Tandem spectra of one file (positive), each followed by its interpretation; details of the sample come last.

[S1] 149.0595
77.0383;1 C6H5+ loss of C3H4O2, 81.9496;2, 105.0332;18 C7H5O+ loss of C2H4O, 121.0755;2, 125.0020;2, 125.0181;1, 126.0443;2, 130.0523;2, 140.0855;2, 149.0601;100 C9H9O2+ precursor
-> Likely formula C9H8O2 ([M+H]+, ion C9H9O2+). Eluted at 0.5 min.
Ranked candidates for C9H8O2 [M+H]+: 0.39 Cinnamic acid, O=C(O)C=Cc1ccccc1; 0.04 Vinyl benzoate, C=COC(=O)c1ccccc1; 0.57 none of these

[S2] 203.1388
86.0957;45 C5H12N+ loss of C4H7NO3, 113.9620;7, 132.1017;89 C6H14NO2+ loss of C3H5NO, 157.1333;38 C8H17N2O+ loss of CH2O2, 158.1139;9, 178.9718;7, 185.1013;7, 185.1328;10, 188.9514;8, 203.1393;100 C9H19N2O3+ precursor
-> Likely formula C9H18N2O3 ([M+H]+, ion C9H19N2O3+). Eluted at 0.6 min.
Ranked candidates for C9H18N2O3 [M+H]+: 0.35 Ala-Leu, CC(C)CC(NC(=O)C(C)N)C(=O)O; 0.27 Ala-Ile, CCC(C)C(NC(=O)C(C)N)C(=O)O; 0.04 H-Beta-Ala-Leu-OH, CC(C)CC(NC(=O)CCN)C(=O)O; 0.34 none of these

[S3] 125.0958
79.0512;2, 83.0495;9 C5H7O+ loss of C3H6, 84.9594;5, 95.0490;2 C6H7O+ loss of C2H6, 96.0426;2, 97.0997;2, 102.9608;3, 107.0848;13 C8H11+ loss of H2O, 110.0603;3, 125.0959;100 C8H13O+ precursor
-> Composition C8H13O+; not identified further. Eluted at 1.0 min.
Ranked candidates for C8H12O [M+H]+: 0.11 6-Methyl-3,5-heptadien-2-one, CC(=O)C=CC=C(C)C; 0.04 3,5,5-trimethyl-2-cyclopenten-1-one, CC1=CC(=O)C(C)(C)C1; 0.03 1-(5-methylcyclopenten-1-yl)ethanone, CC(=O)C1=CCCC1C; 0.82 none of these

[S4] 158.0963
93.0699;6 C7H9+ loss of C4H3N, 97.0648;9, 107.0485;9, 114.0160;6, 123.0401;6, 129.0786;6, 134.9908;10, 143.0728;51 C10H9N+•, 144.0316;6, 158.0962;100 C11H12N+ precursor
-> Likely formula C11H11N ([M+H]+, ion C11H12N+). Eluted at 1.8 min.
Ranked candidates for C11H11N [M+H]+: 0.11 2,6-Dimethylquinoline, Cc1ccc2nc(C)ccc2c1; 0.05 2,7-dimethylquinoline, Cc1ccc2ccc(C)nc2c1; 0.05 4-methyl-1,3-dimethylideneisoindole, C=c1[nH]c(=C)c2c(C)cccc12; 0.79 none of these

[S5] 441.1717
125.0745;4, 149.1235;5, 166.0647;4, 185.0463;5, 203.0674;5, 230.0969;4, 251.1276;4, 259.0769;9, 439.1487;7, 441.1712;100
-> No annotation. Eluted at 2.1 min.

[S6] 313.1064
107.0491;78 C7H7O+, 133.0640;66 C9H9O+ loss of C9H8O4, 149.0591;100 C9H9O2+ loss of C9H8O3, 191.1072;9, 221.0955;7 C16H13O+ loss of C2H4O4, 249.0923;11, 267.1028;22, 295.0984;61, 296.0992;11, 297.1485;12
-> Likely formula C18H16O5 ([M+H]+, ion C18H17O5+). Eluted at 3.1 min.

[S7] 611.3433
285.1604;14 C17H21N2O2+, 301.1550;15 C17H21N2O3+, 343.1658;26 C19H23N2O4+, 344.1728;46 C19H24N2O4+•, 345.1775;13, 468.2496;86 C26H34N3O5+ loss of C7H13NO2, 469.2542;21, 593.3347;56 C33H45N4O6+ loss of H2O, 594.3369;21, 611.3438;100 C33H47N4O7+ precursor
-> Likely formula C33H46N4O7 ([M+H]+, ion C33H47N4O7+). Class: Tetrapyrroles and derivatives. Eluted at 3.3 min.
Ranked candidates for C33H46N4O7 [M+H]+: 0.06 CCC1C(C=C2NC(Cc3[nH]c(CC4NC(=O)C(C(C)O)=C4C)c(C)c3CCC(=O)O)=C(CCC(=O)O)C2C)NC(=O)C1C; 0.06 CC=C1C(O)NC(Cc2[nH]c(C=c3[nH]c(=C(O)C4NC(=O)C(C)C4CC)c(C)c3CCC(=O)O)c(CCC(=O)O)c2C)C1C; 0.88 none of these

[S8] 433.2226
107.0486;45 C7H7O+, 131.0486;43 C9H7O+, 133.0611;17, 173.0604;20 C11H9O2+, 187.1108;19 C13H15O+, 307.1685;100 C21H23O2+ loss of C3H10O5, 308.1745;33, 349.1809;29, 361.1794;38 C24H25O3+ loss of H8O4, 430.3355;15
-> Likely formula C24H32O7 ([M+H]+, ion C24H33O7+). Eluted at 3.5 min.

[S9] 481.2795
99.0439;6 C5H7O2+, 403.2482;4 C24H35O5+ loss of C2H6O3, 409.2394;6, 421.2596;5 C24H37O6+ loss of C2H4O2, 427.2477;15 C26H35O5+ loss of 3 H2O, 435.2739;4 C25H39O6+ loss of CH2O2, 445.2582;8 C26H37O6+ loss of 2 H2O, 463.2690;56 C26H39O7+ loss of H2O, 464.2746;13, 481.2798;100 C26H41O8+ precursor
-> Tentative composition C26H41O8+. Eluted at 3.7 min.

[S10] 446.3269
156.1012;31 C8H14NO2+, 161.1328;26 C12H17+, 255.2121;25, 273.2206;59 C19H29O+ loss of C8H15NO3, 274.2234;14, 428.3157;100 C27H42NO3+ loss of H2O, 429.3227;27 C27H43NO3+•, 430.3313;97, 431.3350;23, 446.3249;46 C27H44NO4+ precursor
-> Composition C27H44NO4+; not identified further. Class: Steroids and steroid derivatives. Eluted at 3.7 min.

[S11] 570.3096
161.1310;4, 255.2108;9 C19H27+, 353.1774;5 C19H29O4S+, 394.3117;7 C24H44NOS+ loss of C5H4O7, 412.3224;17, 413.3212;5, 472.3441;6, 510.2892;23 C27H44NO6S+ loss of C2H4O2, 511.2921;5, 570.3100;100 C29H48NO8S+ precursor
-> Likely formula C29H47NO8S ([M+H]+, ion C29H48NO8S+). Eluted at 3.8 min.

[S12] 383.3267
126.0916;4 C7H12NO+, 193.1243;4, 348.2896;48 C22H38NO2+ loss of H2O + NH3, 349.2974;8, 363.2894;6, 365.2588;5, 365.3171;100 C22H41N2O2+ loss of H2O, 366.3159;25, 381.2627;5, 383.3269;12 C22H43N2O3+ precursor
-> Likely formula C22H42N2O3 ([M+H]+, ion C22H43N2O3+). Eluted at 4.2 min.

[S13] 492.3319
144.0652;53 C6H10NO3+, 158.0813;11 C7H12NO3+, 161.1318;11 C12H17+, 357.2780;12 C24H37O2+ loss of C4H9NO4, 426.3029;11, 428.3192;41, 460.3054;15 C27H42NO5+ loss of CH4O, 460.3432;7, 490.3568;7, 492.3335;100 C28H46NO6+ precursor
-> Composition C28H46NO6+; not identified further. Eluted at 4.5 min.

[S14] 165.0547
105.0329;11 C7H5O+ loss of C2H4O2, 106.0370;10, 111.0444;3 C6H7O2+ loss of C3H2O, 112.0286;4, 121.0284;29 C7H5O2+ loss of C2H4O, 125.0666;3, 125.9910;3, 129.0583;4, 135.0564;4, 165.0538;100 C9H9O3+ precursor
-> Composition C9H9O3+; not identified further. Eluted at 4.6 min.

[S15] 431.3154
149.0586;9 C9H9O2+, 157.1016;17 C12H13+, 253.1955;61 C19H25+ loss of C8H18O4, 254.1985;12, 271.2048;94 C19H27O+ loss of C8H16O3, 272.2083;25, 355.2623;14 C24H35O2+ loss of C3H8O2, 413.3044;69 C27H41O3+ loss of H2O, 414.3096;15, 431.3153;100 C27H43O4+ precursor
-> Composition C27H43O4+; not identified further. Class: Steroids and steroid derivatives. Eluted at 5.9 min.

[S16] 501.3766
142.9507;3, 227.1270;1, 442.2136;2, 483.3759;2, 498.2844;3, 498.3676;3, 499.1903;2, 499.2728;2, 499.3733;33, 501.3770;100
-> Not annotated. Eluted at 7.2 min.

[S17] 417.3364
149.1337;9, 159.1160;10 C12H15+, 161.1324;23 C12H17+, 255.1764;6, 255.2109;29 C19H27+ loss of C8H18O3, 273.2205;55 C19H29O+ loss of C8H16O2, 274.2258;23, 285.2605;6, 397.3791;6, 417.3366;100 C27H45O3+ precursor
-> Composition C27H45O3+; not identified further. Eluted at 7.8 min.
Ranked candidates for C27H44O3 [M+H]+: 0.26 Tigogenin, CC1CCC2(OC1)OC1CC3C4CCC5CC(O)CCC5(C)C4CCC3(C)C1C2C; 0.13 CC1CCC2(OC1)OC1CC3C4CCC5CCC(O)CC5(C)C4CCC3(C)C1C2C; 0.10 CC1=C(CCC(C)CO)OC2CC3C4CCC5CC(O)CCC5(C)C4CCC3(C)C12; 0.05 CC1CCC2(OC1)OC1CC3C4CCC5CCCCC5(C)C4CC(O)C3(C)C1C2C; 0.03 CC1COC2(CC3C(CC4C5CCC6CC(O)CCC6(C)C5CCC34C)O2)C(C)C1; 0.43 none of these

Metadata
Sample origin: Homo sapiens
Instrument: maXis
Study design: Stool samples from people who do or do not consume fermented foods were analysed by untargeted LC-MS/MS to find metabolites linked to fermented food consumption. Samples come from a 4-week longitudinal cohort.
Material: feces
Study: Danone fermentation study
Accession: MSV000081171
